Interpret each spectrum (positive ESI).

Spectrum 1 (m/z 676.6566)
strong (>30%): 264.2696 [C18H34N+] 658.6500 [C44H84NO2+ (H2O lost)] 676.6548 [C44H86NO3+ precursor]
medium (5-30%): 282.2790 [C18H36NO+] 640.6409 [C44H82NO+ (2 H2O lost)]
weak (<5%): 252.2671 262.2549
Result: [M+H]+ of Cer 18:1;O2/26:1, C44H85NO3 (rule-based lipid annotation). Retention 534 s.

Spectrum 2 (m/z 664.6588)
strong (>30%): 264.2689 [C18H34N+] 646.6496 [C43H84NO2+ (H2O lost)]
medium (5-30%): 282.2797 [C18H36NO+] 628.6390 [C43H82NO+ (2 H2O lost)] 664.6607 [C43H86NO3+ precursor]
weak (<5%): 252.2683 [C17H34N+] 616.6384
Result: Fragments are those of a ceramide. Mass fits Cer 18:1;O2/25:0, C43H85NO3, as [M+H]+. Retention 540 s.

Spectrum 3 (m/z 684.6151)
strong (>30%): 467.4092 [C29H55O4+] 684.6154 [C41H82NO6+ precursor]
medium (5-30%): 383.3161 [C23H43O4+] 411.3469 [C25H47O4+] 439.3774 [C27H51O4+] 495.4391 [C31H59O4+ (C10H23NO2 lost)] 523.4700 [C33H63O4+ (C8H19NO2 lost)] 551.5028 [C35H67O4+ (C6H15NO2 lost)]
weak (<5%): 183.1744 649.6045 680.6346
Result: [M+NH4]+ of TG 38:0, C41H78O6 (rule-based lipid annotation). Sum composition; the individual chains are not resolved. Retention 547 s.

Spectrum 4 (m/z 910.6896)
strong (>30%): 910.6912 [C59H92NO6+ precursor]
medium (5-30%): 893.7184
weak (<5%): 549.4933 565.4182 575.5016 [C37H67O4+] 589.4788 [C44H61+] 591.4393 [C39H59O4+] 597.4825 599.5017 [C39H67O4+] 637.4818 [C41H65O5+] 647.4963 669.4853 [C45H65O4+] 680.6151 817.4974
Result: Level 4: C59H92NO6+. Retention 551 s.

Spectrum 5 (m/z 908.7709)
strong (>30%): 597.4844 [C39H65O4+] 621.4874 [C41H65O4+] 623.5040 [C41H67O4+] 649.5166 [C43H69O4+] 891.7054
medium (5-30%): 88.1129 [C5H14N+] 311.2591 [C19H35O3+] 339.2877 [C21H39O3+] 563.4650 [C35H63O5+] 587.4660 [C37H63O5+] 589.4819 [C37H65O5+] 595.4736 [C39H63O4+] 599.5075 [C39H67O4+] 625.5175 [C41H69O4+]
Result: [M+NH4]+ of TG 55:7, C58H98O6 (rule-based lipid annotation). Retention 566 s.

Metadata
Sample origin: Rattus norvegicus
Method: RP LC-QTOF
Sex: Male
Strain: low capacity runner (LCR)
Treatment: untrained control
Material: plasma
Time: 4 week of age
Study: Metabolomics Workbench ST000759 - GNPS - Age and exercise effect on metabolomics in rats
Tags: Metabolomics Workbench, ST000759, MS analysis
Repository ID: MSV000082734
